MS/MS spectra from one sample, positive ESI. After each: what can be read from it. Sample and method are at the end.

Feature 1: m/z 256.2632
88.0766 6
102.0902 13 C5H12NO+ loss of C11H22
115.9640 5
116.1066 5 C6H14NO+ loss of C10H20
158.1539 4 C9H20NO+ loss of C7H14
210.8819 7
256.2641 100 C16H34NO+ (precursor)
Ion C16H34NO+, likely [M+H]+ of C16H33NO; structure open. Confidence 0.91. Retention 468 s.

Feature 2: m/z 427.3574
107.0828 4
109.1016 2
123.1144 3
135.0788 4
137.0962 7 C9H13O+
137.1284 3
139.0762 4
149.0978 12
151.0742 2
162.0648 2
163.1122 10 C11H15O+
165.0908 100 C10H13O2+
166.0939 11
175.1124 8 C12H15O+
176.0824 3
177.0907 11 C11H13O2+
178.0941 3
187.1147 2
189.0916 4
189.1270 4
190.0958 3
191.1076 9
192.1093 2
202.0990 2
203.1052 8
204.1119 3
205.1222 18 C13H17O2+
217.1551 3
219.1380 7 C14H19O2+
231.1369 4 C15H19O2+ loss of C14H28
233.1526 3
245.1514 3
259.1682 2
413.3432 2
427.3548 3 C29H47O2+ (precursor)
The ion is C29H47O2+. Likely class: Prenol lipids. Confidence 0.94. Retention 494 s.
Structure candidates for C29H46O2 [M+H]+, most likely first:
- CC(C)=CCCC(C)=CCCC(C)CCCC1(C)CCc2c(C)c(O)c(C)c(C)c2O1, p=48%
- something else, p=52%

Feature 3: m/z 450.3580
69.0701 13 C5H9+
81.0695 24 C6H9+
85.0284 37 C4H5O2+
85.0666 5
95.0847 20 C7H11+
107.0864 5
109.1023 17
121.0994 5
123.1173 12 C9H15+
133.0989 6
137.1326 16 C10H17+
144.0997 19
147.1142 7
161.1349 5
171.0667 7 C11H9NO+•
253.1450 6
397.3077 9 C27H41O2+ loss of 2 H2O + NH3
450.3586 100 C27H48NO4+ (precursor)
The ion is C27H48NO4+. Likely class: Prenol lipids. Confidence 1.00. Retention 394 s.

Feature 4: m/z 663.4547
383.1399 9 C22H24O4P+
384.1410 2
439.2032 34 C26H32O4P+
440.2068 9
495.2660 100 C30H40O4P+ loss of C12H24
496.2697 38
497.2736 8
551.3294 70 C34H48O4P+ loss of C8H16
552.3313 31
553.3309 6
607.3902 44 C38H56O4P+ loss of C4H8
608.3945 17
609.3947 5
663.4550 15 C42H64O4P+ (precursor)
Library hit: Tris(2,4-di-tert-butylphenyl)phosphate; C42H63O4P; [M+H]+; CC(C)(C)c1ccc(OP(=O)(Oc2ccc(C(C)(C)C)cc2C(C)(C)C)Oc2ccc(C(C)(C)C)cc2C(C)(C)C)c(C(C)(C)C)c1. Class: Organic acids and derivatives / Organic phosphoric acids and derivatives. Retention 673 s.

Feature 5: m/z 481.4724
166.1601 5
178.8263 4
198.1848 14 C12H24NO+
225.2288 11
226.2166 100 C14H28NO+
227.2199 14
243.2403 15
281.2937 10 C18H37N2+
282.2792 95 C18H36NO+ loss of C12H25NO
283.2825 20
299.3051 18 C18H39N2O+ loss of C12H22O
310.3132 6
Ion C30H61N2O2+, likely [M+H]+ of C30H60N2O2; structure open. Confidence 0.97. Retention 599 s.
Structure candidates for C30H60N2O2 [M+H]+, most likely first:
- CCCCCCCCCCCCCCCC(=O)NCCNC(=O)CCCCCCCCCCC (in silico), p=18%
- something else, p=82%

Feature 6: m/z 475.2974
251.0466 95 C12H12O4P+
252.0532 10
307.1097 100 C16H20O4P+ loss of C12H24
308.1139 12
363.1725 90 C20H28O4P+ loss of C8H16
364.1765 17
365.1817 3
419.2355 6 C24H36O4P+ loss of C4H8
420.2384 2
Ion C28H44O4P+, likely [M+H]+ of C28H43O4P; structure open. Likely class: Organic phosphoric acids and derivatives. Confidence 0.90. Retention 495 s.
Structure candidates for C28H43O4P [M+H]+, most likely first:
- bis(2,4-ditert-butylphenyl) hydrogen phosphate, CC(C)(C)c1ccc(OP(=O)(O)Oc2ccc(C(C)(C)C)cc2C(C)(C)C)c(C(C)(C)C)c1, p=30%
- bis(2,6-ditert-butylphenyl) hydrogen phosphate, CC(C)(C)c1cccc(C(C)(C)C)c1OP(=O)(O)Oc1c(C(C)(C)C)cccc1C(C)(C)C, p=7%
- CC(C)(C)CC(C)(C)c1ccc(OP(=O)(O)Oc2ccc(C(C)(C)CC(C)(C)C)cc2)cc1, p=4%
- bis(3,5-ditert-butylphenyl) hydrogen phosphate, CC(C)(C)c1cc(OP(=O)(O)Oc2cc(C(C)(C)C)cc(C(C)(C)C)c2)cc(C(C)(C)C)c1, p=3%
- something else, p=56%

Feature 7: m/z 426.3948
71.0861 3
85.1024 6
93.0704 14 C7H9+
95.0845 9 C7H11+
97.1008 4
121.1008 17 C9H13+
138.1276 78 C9H16N+
139.1141 5
139.1311 9
166.1219 73 C10H16NO+
167.1252 9
184.1330 48 C10H18NO2+
185.1344 4
240.2671 21 C16H34N+ loss of C10H18O3
242.2830 100 C16H36N+ loss of C10H16O3
243.2864 40
284.8107 5
324.3293 4
380.3911 29
381.3931 12
408.3787 15
409.3831 8
410.3881 4
Ion C26H52NO3+, likely [M+H]+ of C26H51NO3; structure open. Likely class: Fatty Acyls. Confidence 0.99. Retention 519 s.
Structure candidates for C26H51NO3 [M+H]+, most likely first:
- CCCCCCCCCCCCCCCCNC(=O)CCCCCCCCC(=O)O (in silico), p=18%
- something else, p=82%

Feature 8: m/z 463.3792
80.9465 3
95.0842 6
149.0959 13 C10H13O+
150.0995 5
163.0771 4
163.1089 11
165.0901 100 C10H13O2+
166.0936 9
174.1046 4
177.0928 6
189.0935 5
189.1296 3
191.1064 10 C12H15O2+
203.1085 7
204.1116 3
205.1216 22 C13H17O2+
206.1286 4
217.1214 4
219.1382 9 C14H19O2+
231.1371 8 C15H19O2+
275.2001 3
299.0569 7
301.2113 4
345.2702 3
427.3567 11 C29H47O2+ loss of 2 H2O
428.3596 7
Ion C29H51O4+, likely [M+H]+ of C29H50O4; structure open. Likely class: Prenol lipids. Confidence 0.95. Retention 496 s.
Structure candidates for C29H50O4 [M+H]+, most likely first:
- Cc1c(C)c2c(c(C)c1O)CCC(C)(CCCC(C)CCCC(C)(O)CCCC(C)(C)O)O2, p=22%
- Cc1c(C)c2c(c(C)c1O)CCC(C)(CCCC(C)CC(O)CC(C)CCCC(C)(C)O)O2, p=5%
- CC1=C(C)C(=O)C(CCC(C)(O)CCCC(C)CCCC(C)CCCC(C)CO)=C(C)C1=O, p=4%
- something else, p=69%

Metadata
Species: Acinonyx jubatus
MS platform: maXis
Material: feces
Treatment: diet transition phase 2
Extract: 50% methanol
Method: C18 UHPLC, maXis Q-TOF, positive mode
Data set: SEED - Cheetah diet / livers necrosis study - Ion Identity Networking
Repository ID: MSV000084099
